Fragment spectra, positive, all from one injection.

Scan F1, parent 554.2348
70.0660 1.00 <C4H8N+>, 72.0817 0.28 <C4H10N+>, 81.0344 0.12 <C5H5O+>, 84.0452 0.17 <C4H6NO+>, 84.0817 0.16 <C5H10N+>, 85.0290 0.12 <C4H5O2+>,
86.0973 0.30 <C5H12N+>, 110.0718 0.34 <C5H8N3+>, 116.0716 0.15 <C5H10NO2+>, 156.0775 0.15 <C6H10N3O2+>, 198.0925 0.18 <C13H12NO+>, 228.1037 0.16 <C14H14NO2+>,
245.1132 0.50, 264.1237 0.50 <C14H18NO4+>, 295.1457 0.46 <C18H19N2O2+>, 325.1541 0.16 <C16H23NO6+•>, 343.1666 0.30 <C19H23N2O4+>, 470.1939 0.96 <C24H28N3O7+ loss of CH8O4>,
500.2019 0.23 <C22H32N2O11+•>, 518.2196 0.25, 536.2295 0.12, 554.2341 0.41 <C25H36N3O11+ precursor>
Assignment: Likely formula C25H35N3O11 ([M+H]+, ion C25H36N3O11+). Class: Carboxylic acids and derivatives. Confidence 0.96. It comes off at 6.6 min.

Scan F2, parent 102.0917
53.0029 0.01, 56.0503 0.01, 56.9656 0.06, 57.0343 0.01, 57.0707 0.29 <C4H9+ loss of CH3NO>, 58.0659 0.01,
60.0452 0.23 <C2H6NO+ loss of C3H6>, 61.0082 0.01, 70.0135 0.04, 79.0187 0.03, 84.0450 0.01, 84.0816 0.02 <C5H10N+ loss of H2O>,
85.0291 0.03, 85.0656 0.06 <C5H9O+ loss of NH3>, 102.0920 1.00 <C5H12NO+ precursor>
Assignment: Composition C5H12NO+; not identified further. Confidence 1.00. It comes off at 6.6 min.

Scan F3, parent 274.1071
70.0659 0.05 <C4H8N+>, 72.0815 0.02, 86.0971 0.02, 111.0924 0.02, 116.0712 0.11 <C5H10NO2+>, 124.0762 0.03,
136.0762 0.02, 150.0554 0.09 <C8H8NO2+>, 154.0865 0.07 <C8H12NO2+>, 161.0603 0.03, 179.0707 1.00 <C10H11O3+ loss of C5H5NO>, 180.0747 0.03,
200.0916 0.09, 214.1083 0.03, 228.1027 0.03, 256.0939 0.05, 274.1094 0.39 <C15H16NO4+ precursor>
Assignment: Composition C15H16NO4+; not identified further. Confidence 0.98. It comes off at 6.6 min.

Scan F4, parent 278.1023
70.0659 0.35 <C4H8N+>, 81.0342 0.10 <C5H5O+>, 86.0608 0.14 <C4H8NO+>, 86.0972 0.22, 107.0498 0.30 <C7H7O+>, 110.0718 0.07,
116.0713 0.09 <C5H10NO2+>, 120.0815 0.09 <C8H10N+>, 138.0555 0.22 <C7H8NO2+>, 147.0450 0.09 <C9H7O2+>, 150.0554 0.07 <C8H8NO2+>, 154.0500 0.08 <C7H8NO3+>,
175.0873 0.10, 191.0555 0.12, 193.0977 0.31, 214.0510 0.09 <C12H8NO3+ loss of C2H8O2>, 214.0870 0.10 <C13H12NO2+ loss of CH2O2 + H2O>, 232.0612 0.17 <C12H10NO4+ loss of C2H6O>,
242.0820 0.26 <C14H12NO3+ loss of 2 H2O>, 260.0924 0.40 <C14H14NO4+ loss of H2O>, 261.1242 0.08, 278.1036 1.00 <C14H16NO5+ precursor>
Assignment: Composition C14H16NO5+; not identified further. Confidence 0.98. It comes off at 6.6 min.

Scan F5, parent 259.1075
70.0660 0.10 <C4H8N+>, 72.0816 0.04, 81.0342 0.06 <C5H5O+>, 84.0452 0.36 <C4H6NO+>, 84.0817 0.04, 86.0972 0.14,
98.0606 0.04 <C5H8NO+>, 100.0764 0.08 <C5H10NO+>, 102.0556 0.04 <C4H8NO2+>, 110.0719 0.04, 120.0813 1.00 <C8H10N+>, 130.0503 0.05 <C5H8NO3+>,
132.1022 0.05, 162.0635 0.03, 186.0921 0.14 <C12H12NO+ loss of C2H3NO2>, 213.1233 0.10, 214.0871 0.05 <C13H12NO2+ loss of CH3NO>, 214.1449 0.05,
231.1136 0.27 <C13H15N2O2+ loss of CO>, 241.0986 0.20 <C14H13N2O2+ loss of H2O>, 242.0799 0.08, 259.1096 0.78 <C14H15N2O3+ precursor>
Assignment: Composition C14H15N2O3+; not identified further. Confidence 1.00. It comes off at 6.6 min.

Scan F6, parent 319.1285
70.0659 0.06 <C4H8N+>, 72.0815 0.05 <C4H10N+>, 81.0342 0.05 <C5H5O+>, 84.0817 0.03, 86.0972 0.09 <C5H12N+>, 88.0401 0.02,
102.0558 0.02, 111.0447 0.03, 144.1023 0.04, 160.0972 1.00 <C7H14NO3+>, 162.0904 0.02, 174.1130 0.46,
187.0601 0.03, 204.0992 0.02, 216.1227 0.02, 225.1604 0.07, 255.1344 0.05, 257.1281 0.02,
259.1079 0.03, 289.1177 0.02, 301.1197 0.10 <C16H17N2O4+ loss of H2O>, 319.1315 0.35 <C16H19N2O5+ precursor>
Assignment: Composition C16H19N2O5+; not identified further. Another ion of the same compound would help confirm this. Confidence 0.93. It comes off at 6.6 min.

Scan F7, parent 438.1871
70.0660 0.88 <C4H8N+>, 72.0816 0.33 <C4H10N+>, 81.0343 0.17 <C5H5O+>, 84.0448 0.13 <C4H6NO+>, 84.0814 0.15 <C5H10N+>, 86.0972 0.47 <C5H12N+>,
97.0287 0.14 <C5H5O2+>, 102.0557 0.20 <C4H8NO2+>, 110.0719 0.37 <C5H8N3+>, 114.0551 0.13 <C5H8NO2+>, 116.0712 0.30 <C5H10NO2+>, 120.0815 0.23 <C8H10N+>,
130.0869 0.54 <C6H12NO2+>, 137.0598 0.14 <C8H9O2+>, 149.0602 0.90 <C9H9O2+>, 156.0774 0.34 <C6H10N3O2+>, 164.1071 0.15 <C10H14NO+>, 167.0705 0.18 <C9H11O3+>,
178.0869 1.00 <C10H12NO2+>, 277.1547 0.15, 277.1919 0.17 <C16H25N2O2+>, 420.1774 0.78 <C20H26N3O7+ loss of H2O>
Assignment: Tentative composition C20H28N3O8+. Another ion of the same compound would help confirm this. Confidence 0.68. It comes off at 6.6 min.

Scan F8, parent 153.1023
110.0844 0.01, 118.0657 0.01 <C8H8N+ loss of H2O + NH3>, 119.0733 0.01, 123.0921 0.15 <C7H11N2+ loss of CH2O>, 135.0921 0.17 <C8H11N2+ loss of H2O>, 153.1025 1.00 <C8H13N2O+ precursor>
Assignment: Composition C8H13N2O+; not identified further. Confidence 1.00. It comes off at 6.6 min.

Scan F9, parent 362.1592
70.0660 0.13 <C4H8N+>, 72.0816 0.09 <C4H10N+>, 74.0608 0.05 <C3H8NO+>, 84.0815 0.03, 86.0972 0.12 <C5H12N+>, 110.0717 0.04,
116.0713 0.04 <C5H10NO2+>, 120.0813 0.06 <C8H10N+>, 130.0867 0.15 <C6H12NO2+>, 137.0603 0.05 <C8H9O2+>, 144.1026 0.05 <C7H14NO2+>, 162.0917 0.21 <C10H12NO+>,
164.1074 0.04, 198.0763 0.06 <C9H12NO4+>, 203.1028 0.03, 208.0973 0.05 <C11H14NO3+>, 217.1183 0.07, 264.1225 0.03,
316.1555 1.00 <C18H22NO4+ loss of CH2O2>, 317.1590 0.04, 344.1074 0.04, 344.1575 0.03
Assignment: Tentative composition C19H24NO6+. Confidence 0.72. It comes off at 6.6 min.

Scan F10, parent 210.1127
69.0707 0.03 <C5H9+>, 70.0659 0.01, 73.0655 0.02, 86.0971 0.01, 96.0450 0.39 <C5H6NO+>, 105.0705 0.02 <C8H9+>,
121.0653 0.01, 134.0970 0.01, 136.0760 0.02 <C8H10NO+ loss of C3H6O2>, 151.0869 0.02, 164.0709 0.02 <C9H10NO2+ loss of C2H6O>, 164.1073 0.02 <C10H14NO+ loss of CH2O2>,
165.1026 0.01, 192.1017 0.01, 193.0977 0.03, 210.1128 1.00 <C11H16NO3+ precursor>
Assignment: Tentative composition C11H16NO3+. Confidence 0.58. It comes off at 6.6 min.

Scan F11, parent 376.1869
70.0660 1.00 <C4H8N+>, 72.0816 0.22 <C4H10N+>, 86.0972 0.27 <C5H12N+>, 102.0556 0.08 <C4H8NO2+>, 110.0720 0.08 <C5H8N3+>, 116.0712 0.20 <C5H10NO2+>,
121.0653 0.15 <C8H9O+>, 122.0689 0.08, 126.0554 0.07 <C6H8NO2+>, 132.0661 0.14 <C5H10NO3+>, 136.0762 0.13 <C8H10NO+>, 144.1027 0.07 <C7H14NO2+>,
217.0826 0.13 <C8H13N2O5+>, 231.1352 0.12 <C10H19N2O4+>, 232.0980 0.08 <C13H14NO3+>, 233.1295 0.67 <C13H17N2O2+>, 256.1373 0.07, 261.1239 0.11 <C14H17N2O3+>,
279.1351 0.47 <C14H19N2O4+ loss of C5H7NO>, 310.1855 0.23, 358.1331 0.07, 376.1882 0.28 <C19H26N3O5+ precursor>
Assignment: Likely formula C19H25N3O5 ([M+H]+, ion C19H26N3O5+). Confidence 0.98. It comes off at 6.6 min.

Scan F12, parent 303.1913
70.0660 0.09 <C4H8N+>, 72.0816 0.07 <C4H10N+>, 81.0343 0.13 <C5H5O+>, 86.0972 0.10 <C5H12N+>, 87.1005 0.03, 110.0720 0.14,
112.0764 0.04, 112.1127 0.06 <C7H14N+>, 134.0969 0.12 <C9H12N+>, 136.1126 0.06 <C9H14N+>, 144.1026 0.05 <C7H14NO2+>, 156.0773 0.07,
158.1180 1.00 <C8H16NO2+>, 161.1080 0.11 <C10H13N2+>, 164.1071 0.05 <C10H14NO+>, 177.1393 0.15 <C11H17N2+>, 216.0661 0.03, 231.1499 0.04 <C14H19N2O+ loss of H8O4>,
257.1268 0.05, 257.1860 0.06, 275.1392 0.04, 285.1251 0.04
Assignment: Likely formula C14H26N2O5 ([M+H]+, ion C14H27N2O5+). Class: Carboxylic acids and derivatives. Confidence 0.98. It comes off at 6.6 min.

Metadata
Source given for the study: cereal vinegar sediment (food)
MS platform: Q Exactive HF-X
Method: positive mode, HSS T3, Q Exactive HF-X
Material: cereal vinegar sediment
Extract: 80% methanol
Title: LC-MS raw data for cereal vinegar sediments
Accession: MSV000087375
